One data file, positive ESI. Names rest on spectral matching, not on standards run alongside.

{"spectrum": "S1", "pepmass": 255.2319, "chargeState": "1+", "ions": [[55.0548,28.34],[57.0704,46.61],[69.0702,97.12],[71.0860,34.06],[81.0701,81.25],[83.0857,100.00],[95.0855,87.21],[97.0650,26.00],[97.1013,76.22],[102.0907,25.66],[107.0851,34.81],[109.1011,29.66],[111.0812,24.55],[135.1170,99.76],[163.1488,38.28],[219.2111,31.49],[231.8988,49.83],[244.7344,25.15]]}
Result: Ion formula C16H31O2+; adduct and structure open. It comes off at 7.7 min.
Annotated peaks: 55.0548: C4H7+ | 57.0704: C4H9+ (C12H22O2 lost) | 69.0702: C5H9+ (C11H22O2 lost) | 71.0860: C5H11+ (C11H20O2 lost) | 81.0701: C6H9+ (C10H22O2 lost) | 83.0857: C6H11+ (C10H20O2 lost) | 95.0855: C7H11+ (C9H20O2 lost) | 97.0650: C6H9O+ (C10H22O lost) | 97.1013: C7H13+ (C9H18O2 lost) | 107.0851: C8H11+ (C8H20O2 lost) | 109.1011: C8H13+ (C8H18O2 lost) | 111.0812: C7H11O+ (C9H20O lost) | 135.1170: C10H15+ (C6H16O2 lost) | 219.2111: C16H27+ (2 H2O lost)

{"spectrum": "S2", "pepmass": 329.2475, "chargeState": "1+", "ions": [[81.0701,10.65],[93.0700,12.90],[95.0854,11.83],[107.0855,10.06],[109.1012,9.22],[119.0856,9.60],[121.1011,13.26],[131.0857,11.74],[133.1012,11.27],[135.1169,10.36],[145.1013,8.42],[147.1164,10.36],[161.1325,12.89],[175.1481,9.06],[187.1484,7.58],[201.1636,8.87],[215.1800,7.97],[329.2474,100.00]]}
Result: Ion formula C22H33O2+; adduct and structure open. Likely class: Fatty Acyls. It comes off at 7.7 min.
Annotated peaks: 81.0701: C6H9+ | 93.0700: C7H9+ | 95.0854: C7H11+ | 107.0855: C8H11+ | 109.1012: C8H13+ | 119.0856: C9H11+ | 121.1011: C9H13+ | 131.0857: C10H11+ (C12H22O2 lost) | 133.1012: C10H13+ (C12H20O2 lost) | 135.1169: C10H15+ (C12H18O2 lost) | 145.1013: C11H13+ (C11H20O2 lost) | 147.1164: C11H15+ (C11H18O2 lost) | 161.1325: C12H17+ (C10H16O2 lost) | 175.1481: C13H19+ (C9H14O2 lost) | 187.1484: C14H19+ (C8H14O2 lost) | 201.1636: C15H21+ (C7H12O2 lost) | 215.1800: C16H23+ (C6H10O2 lost) | 329.2474: C22H33O2+ (precursor)

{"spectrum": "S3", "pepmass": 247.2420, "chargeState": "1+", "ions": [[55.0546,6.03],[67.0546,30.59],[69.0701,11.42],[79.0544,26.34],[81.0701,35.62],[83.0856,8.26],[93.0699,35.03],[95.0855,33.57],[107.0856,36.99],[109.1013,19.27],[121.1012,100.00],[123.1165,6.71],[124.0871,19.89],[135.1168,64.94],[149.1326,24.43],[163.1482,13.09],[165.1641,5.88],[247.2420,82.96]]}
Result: Ion formula C18H31+; adduct and structure open. It comes off at 7.7 min.
Annotated peaks: 55.0546: C4H7+ (C14H24 lost) | 67.0546: C5H7+ (C13H24 lost) | 69.0701: C5H9+ (C13H22 lost) | 79.0544: C6H7+ (C12H24 lost) | 81.0701: C6H9+ (C12H22 lost) | 83.0856: C6H11+ (C12H20 lost) | 93.0699: C7H9+ (C11H22 lost) | 95.0855: C7H11+ (C11H20 lost) | 107.0856: C8H11+ (C10H20 lost) | 109.1013: C8H13+ (C10H18 lost) | 121.1012: C9H13+ (C9H18 lost) | 123.1165: C9H15+ (C9H16 lost) | 135.1168: C10H15+ (C8H16 lost) | 149.1326: C11H17+ (C7H14 lost) | 163.1482: C12H19+ (C6H12 lost) | 165.1641: C12H21+ (C6H10 lost) | 247.2420: C18H31+ (precursor)

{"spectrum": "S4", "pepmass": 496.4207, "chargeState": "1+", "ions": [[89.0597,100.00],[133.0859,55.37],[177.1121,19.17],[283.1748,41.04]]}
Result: C26H58NO7+; most likely C26H54O7 as [M+NH4]+. No structure assigned. Likely class: Organooxygen compounds. It comes off at 7.8 min.
Possible structures for C26H54O7 [M+NH4]+ (probability): 3,6,9,12,15,18-Hexaoxadotriacontan-1-ol, CCCCCCCCCCCCCCOCCOCCOCCOCCOCCOCCO 0.30 | CCCCCCCCCCCCC(C)OCCOCCOCCOCCOCCOCCO (in silico) 0.07 | not listed 0.63
Annotated peaks: 283.1748: C12H27O7+

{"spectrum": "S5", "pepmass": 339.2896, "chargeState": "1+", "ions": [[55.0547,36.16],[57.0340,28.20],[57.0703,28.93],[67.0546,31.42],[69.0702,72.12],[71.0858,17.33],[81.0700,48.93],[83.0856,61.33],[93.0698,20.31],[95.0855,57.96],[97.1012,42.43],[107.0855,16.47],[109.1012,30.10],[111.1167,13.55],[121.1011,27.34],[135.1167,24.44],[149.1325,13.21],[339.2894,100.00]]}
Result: Ion formula C21H39O3+; adduct and structure open. Likely class: Glycerolipids. It comes off at 7.8 min.
Annotated peaks: 55.0547: C4H7+ | 57.0340: C3H5O+ | 57.0703: C4H9+ | 67.0546: C5H7+ | 69.0702: C5H9+ | 71.0858: C5H11+ | 81.0700: C6H9+ | 83.0856: C6H11+ | 93.0698: C7H9+ | 95.0855: C7H11+ | 97.1012: C7H13+ | 107.0855: C8H11+ | 109.1012: C8H13+ | 111.1167: C8H15+ | 121.1011: C9H13+ | 135.1167: C10H15+ | 149.1325: C11H17+ (C10H22O3 lost) | 339.2894: C21H39O3+ (precursor)

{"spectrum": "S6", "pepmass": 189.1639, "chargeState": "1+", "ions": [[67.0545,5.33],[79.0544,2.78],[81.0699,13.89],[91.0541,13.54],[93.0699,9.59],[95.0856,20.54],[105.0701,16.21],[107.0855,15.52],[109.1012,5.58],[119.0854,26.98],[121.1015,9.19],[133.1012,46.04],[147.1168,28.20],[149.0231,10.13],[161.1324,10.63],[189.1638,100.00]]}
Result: Ion formula C14H21+; adduct and structure open. It comes off at 7.9 min.
Annotated peaks: 67.0545: C5H7+ (C9H14 lost) | 79.0544: C6H7+ (C8H14 lost) | 81.0699: C6H9+ (C8H12 lost) | 91.0541: C7H7+ (C7H14 lost) | 93.0699: C7H9+ (C7H12 lost) | 95.0856: C7H11+ (C7H10 lost) | 105.0701: C8H9+ (C6H12 lost) | 107.0855: C8H11+ (C6H10 lost) | 109.1012: C8H13+ (C6H8 lost) | 119.0854: C9H11+ (C5H10 lost) | 121.1015: C9H13+ (C5H8 lost) | 133.1012: C10H13+ (C4H8 lost) | 147.1168: C11H15+ (C3H6 lost) | 161.1324: C12H17+ (C2H4 lost) | 189.1638: C14H21+ (precursor)

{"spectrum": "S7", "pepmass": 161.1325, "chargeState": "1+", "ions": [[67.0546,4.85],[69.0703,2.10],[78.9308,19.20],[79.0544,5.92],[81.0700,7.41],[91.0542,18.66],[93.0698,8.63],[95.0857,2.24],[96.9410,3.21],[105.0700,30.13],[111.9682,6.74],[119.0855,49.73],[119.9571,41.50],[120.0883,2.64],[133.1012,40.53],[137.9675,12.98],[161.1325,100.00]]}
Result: Ion formula C12H17+; adduct and structure open. It comes off at 7.9 min.
Possible structures for C12H18O [M+H-H2O]+ (probability): CC1(C)C2CC=C(C3(O)CC3)C1C2 0.13 | 2-ethenyl-6-ethylidenebicyclo[2.2.2]octan-2-ol, C=CC1(O)CC2CCC1C(=CC)C2 0.08 | not listed 0.79
Annotated peaks: 67.0546: C5H7+ (C7H10 lost) | 69.0703: C5H9+ (C7H8 lost) | 79.0544: C6H7+ (C6H10 lost) | 81.0700: C6H9+ (C6H8 lost) | 91.0542: C7H7+ (C5H10 lost) | 93.0698: C7H9+ (C5H8 lost) | 95.0857: C7H11+ (C5H6 lost) | 105.0700: C8H9+ (C4H8 lost) | 119.0855: C9H11+ (C3H6 lost) | 133.1012: C10H13+ (C2H4 lost) | 161.1325: C12H17+ (precursor)

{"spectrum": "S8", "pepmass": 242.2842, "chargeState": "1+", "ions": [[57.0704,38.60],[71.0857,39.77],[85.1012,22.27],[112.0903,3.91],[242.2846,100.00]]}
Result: Ion formula C16H36N+; adduct and structure open. Likely class: Organonitrogen compounds. It comes off at 8.2 min.
Annotated peaks: 57.0704: C4H9+ (C12H27N lost) | 71.0857: C5H11+ (C11H25N lost) | 85.1012: C6H13+ (C10H23N lost) | 242.2846: C16H36N+ (precursor)

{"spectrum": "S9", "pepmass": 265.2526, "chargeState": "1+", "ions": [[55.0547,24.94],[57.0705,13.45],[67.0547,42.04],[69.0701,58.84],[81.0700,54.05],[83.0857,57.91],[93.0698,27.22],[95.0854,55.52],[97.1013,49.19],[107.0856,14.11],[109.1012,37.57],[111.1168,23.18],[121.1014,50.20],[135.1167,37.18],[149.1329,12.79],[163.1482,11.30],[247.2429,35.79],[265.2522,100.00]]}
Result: Lipid FA 18:1 (C18H34O2, [M+H-H2O]+), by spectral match. Class: fatty acid. It comes off at 8.2 min.
Annotated peaks: 55.0547: C4H7+ | 57.0705: C4H9+ | 67.0547: C5H7+ (C13H26O lost) | 69.0701: C5H9+ (C13H24O lost) | 81.0700: C6H9+ (C12H24O lost) | 83.0857: C6H11+ (C12H22O lost) | 93.0698: C7H9+ (C11H24O lost) | 95.0854: C7H11+ (C11H22O lost) | 97.1013: C7H13+ (C11H20O lost) | 107.0856: C8H11+ (C10H22O lost) | 109.1012: C8H13+ (C10H20O lost) | 111.1168: C8H15+ (C10H18O lost) | 121.1014: C9H13+ (C9H20O lost) | 135.1167: C10H15+ (C8H18O lost) | 149.1329: C11H17+ (C7H16O lost) | 163.1482: C12H19+ (C6H14O lost) | 247.2429: C18H31+ (H2O lost) | 265.2522: C18H33O+ (precursor)

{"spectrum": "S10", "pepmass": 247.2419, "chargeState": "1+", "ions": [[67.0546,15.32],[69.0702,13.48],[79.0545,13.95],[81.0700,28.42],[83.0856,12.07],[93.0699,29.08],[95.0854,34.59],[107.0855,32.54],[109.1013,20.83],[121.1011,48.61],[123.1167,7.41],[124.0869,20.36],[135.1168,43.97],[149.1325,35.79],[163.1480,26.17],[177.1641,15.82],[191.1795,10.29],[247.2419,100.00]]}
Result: Ion formula C18H31+; adduct and structure open. It comes off at 8.4 min.
Annotated peaks: 67.0546: C5H7+ (C13H24 lost) | 69.0702: C5H9+ (C13H22 lost) | 79.0545: C6H7+ (C12H24 lost) | 81.0700: C6H9+ (C12H22 lost) | 83.0856: C6H11+ (C12H20 lost) | 93.0699: C7H9+ (C11H22 lost) | 95.0854: C7H11+ (C11H20 lost) | 107.0855: C8H11+ (C10H20 lost) | 109.1013: C8H13+ (C10H18 lost) | 121.1011: C9H13+ (C9H18 lost) | 123.1167: C9H15+ (C9H16 lost) | 135.1168: C10H15+ (C8H16 lost) | 149.1325: C11H17+ (C7H14 lost) | 163.1480: C12H19+ (C6H12 lost) | 177.1641: C13H21+ (C5H10 lost) | 191.1795: C14H23+ (C4H8 lost) | 247.2419: C18H31+ (precursor)

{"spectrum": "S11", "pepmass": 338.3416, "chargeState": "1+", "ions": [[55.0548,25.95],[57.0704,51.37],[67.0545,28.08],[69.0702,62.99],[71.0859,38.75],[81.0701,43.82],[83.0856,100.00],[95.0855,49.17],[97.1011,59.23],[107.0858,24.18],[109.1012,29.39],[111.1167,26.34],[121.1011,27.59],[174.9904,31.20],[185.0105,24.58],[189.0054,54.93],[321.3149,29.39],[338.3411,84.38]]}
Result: Tentative: FA 22:1 amide (C22H43NO, [M+H]+). (fatty acid amide). It comes off at 8.4 min.
Annotated peaks: 55.0548: C4H7+ | 57.0704: C4H9+ | 67.0545: C5H7+ | 69.0702: C5H9+ | 71.0859: C5H11+ | 81.0701: C6H9+ | 83.0856: C6H11+ | 95.0855: C7H11+ | 97.1011: C7H13+ | 107.0858: C8H11+ | 109.1012: C8H13+ | 111.1167: C8H15+ | 121.1011: C9H13+ | 321.3149: C22H41O+ (NH3 lost) | 338.3411: C22H44NO+ (precursor)

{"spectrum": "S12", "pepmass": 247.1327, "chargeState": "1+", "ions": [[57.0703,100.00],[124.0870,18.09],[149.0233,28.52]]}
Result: Best ion formula, uncertain: C15H19O3+. It comes off at 8.5 min.
Annotated peaks: 57.0703: C4H9+ (C11H10O3 lost) | 149.0233: C8H5O3+ (C7H14 lost)

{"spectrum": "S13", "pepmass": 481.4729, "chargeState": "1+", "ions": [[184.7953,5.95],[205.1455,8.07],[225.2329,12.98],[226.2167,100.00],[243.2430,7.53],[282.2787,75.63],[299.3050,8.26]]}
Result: C30H61N2O2+; most likely C30H60N2O2 as [M+H]+. No structure assigned. It comes off at 9.7 min.
Possible structures for C30H60N2O2 [M+H]+ (probability): CCCCCCCCCCCCCCCC(=O)NCCNC(=O)CCCCCCCCCCC (in silico) 0.18 | not listed 0.82
Annotated peaks: 225.2329: C14H29N2+ | 226.2167: C14H28NO+ | 243.2430: C14H31N2O+ | 282.2787: C18H36NO+ (C12H25NO lost) | 299.3050: C18H39N2O+ (C12H22O lost)

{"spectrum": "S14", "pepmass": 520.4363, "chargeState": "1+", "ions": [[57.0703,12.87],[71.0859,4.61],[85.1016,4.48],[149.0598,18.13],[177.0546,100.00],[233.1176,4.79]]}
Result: C32H58NO4+; most likely C32H54O4 as [M+NH4]+. No structure assigned. It comes off at 10.0 min.
Annotated peaks: 57.0703: C4H9+ | 71.0859: C5H11+ | 85.1016: C6H13+ | 149.0598: C9H9O2+ | 177.0546: C10H9O3+ | 233.1176: C14H17O3+

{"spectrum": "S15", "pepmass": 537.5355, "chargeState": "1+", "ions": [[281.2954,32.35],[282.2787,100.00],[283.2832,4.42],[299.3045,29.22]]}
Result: C34H69N2O2+; most likely C34H68N2O2 as [M+H]+. No structure assigned. Likely class: Fatty Acyls. It comes off at 11.6 min.
Possible structures for C34H68N2O2 [M+H]+ (probability): N-[2-(hexadecanoylamino)ethyl]hexadecanamide, CCCCCCCCCCCCCCCC(=O)NCCNC(=O)CCCCCCCCCCCCCCC 0.58 | not listed 0.42
Annotated peaks: 281.2954: C18H37N2+ | 282.2787: C18H36NO+

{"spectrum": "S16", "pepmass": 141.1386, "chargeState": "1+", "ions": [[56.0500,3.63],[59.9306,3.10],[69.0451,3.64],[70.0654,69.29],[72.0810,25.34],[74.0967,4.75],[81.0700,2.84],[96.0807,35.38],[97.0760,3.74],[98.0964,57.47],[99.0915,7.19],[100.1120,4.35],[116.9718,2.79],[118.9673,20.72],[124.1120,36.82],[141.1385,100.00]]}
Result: C8H17N2+; most likely C8H16N2 as [M+H]+. No structure assigned. It comes off at 11.8 min.
Annotated peaks: 56.0500: C3H6N+ (C5H11N lost) | 69.0451: C3H5N2+ (C5H12 lost) | 70.0654: C4H8N+ (C4H9N lost) | 72.0810: C4H10N+ (C4H7N lost) | 74.0967: C4H12N+ (C4H5N lost) | 81.0700: C6H9+ (C2H8N2 lost) | 96.0807: C6H10N+ (C2H7N lost) | 97.0760: C5H9N2+ (C3H8 lost) | 98.0964: C6H12N+ (C2H5N lost) | 99.0915: C5H11N2+ (C3H6 lost) | 100.1120: C6H14N+ (C2H3N lost) | 124.1120: C8H14N+ (NH3 lost) | 141.1385: C8H17N2+ (precursor)

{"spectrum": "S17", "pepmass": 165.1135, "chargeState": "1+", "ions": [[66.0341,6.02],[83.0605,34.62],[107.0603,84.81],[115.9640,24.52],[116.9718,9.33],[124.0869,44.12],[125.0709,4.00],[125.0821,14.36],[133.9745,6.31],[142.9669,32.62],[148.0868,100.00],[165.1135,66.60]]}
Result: Ion formula C8H13N4+; adduct and structure open. It comes off at 11.8 min.
Annotated peaks: 66.0341: C4H4N+ (C4H9N3 lost) | 83.0605: C4H7N2+ (C4H6N2 lost) | 107.0603: C6H7N2+ (C2H6N2 lost) | 124.0869: C6H10N3+ (C2H3N lost) | 125.0821: C5H9N4+ (C3H4 lost) | 148.0868: C8H10N3+ (NH3 lost) | 165.1135: C8H13N4+ (precursor)

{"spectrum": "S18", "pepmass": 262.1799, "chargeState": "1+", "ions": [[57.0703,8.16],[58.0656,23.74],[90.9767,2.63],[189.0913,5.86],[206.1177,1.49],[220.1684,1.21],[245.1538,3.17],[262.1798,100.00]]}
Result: Ion formula C16H24NO2+; adduct and structure open. It comes off at 11.8 min.
Annotated peaks: 57.0703: C4H9+ | 58.0656: C3H8N+ | 189.0913: C12H13O2+ (C4H11N lost) | 206.1177: C12H16NO2+ (C4H8 lost) | 245.1538: C16H21O2+ (NH3 lost) | 262.1798: C16H24NO2+ (precursor)

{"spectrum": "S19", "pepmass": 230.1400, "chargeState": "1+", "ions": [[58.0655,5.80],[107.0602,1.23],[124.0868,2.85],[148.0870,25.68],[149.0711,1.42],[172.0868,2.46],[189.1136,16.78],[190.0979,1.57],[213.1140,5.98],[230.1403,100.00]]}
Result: Ion formula C12H16N5+; adduct and structure open. Likely class: Diazines. It comes off at 11.8 min.
Annotated peaks: 58.0655: C3H8N+ (C9H8N4 lost) | 107.0602: C6H7N2+ (C6H9N3 lost) | 124.0868: C6H10N3+ (C6H6N2 lost) | 148.0870: C8H10N3+ (C4H6N2 lost) | 172.0868: C10H10N3+ (C2H6N2 lost) | 189.1136: C10H13N4+ (C2H3N lost) | 213.1140: C12H13N4+ (NH3 lost) | 230.1403: C12H16N5+ (precursor)

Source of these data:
Source: Mus musculus
Instrument: Q Exactive
Study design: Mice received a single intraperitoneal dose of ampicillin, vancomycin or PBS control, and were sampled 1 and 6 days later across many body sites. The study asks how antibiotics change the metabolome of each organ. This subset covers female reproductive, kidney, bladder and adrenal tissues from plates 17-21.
Sex: female
Material: ovary
Extract: methanol-water (1:1)
Method: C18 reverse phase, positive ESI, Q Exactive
Data set: ABX 3D Mouse Plates 17-21
Keywords: Antibiotics, mouse models
MassIVE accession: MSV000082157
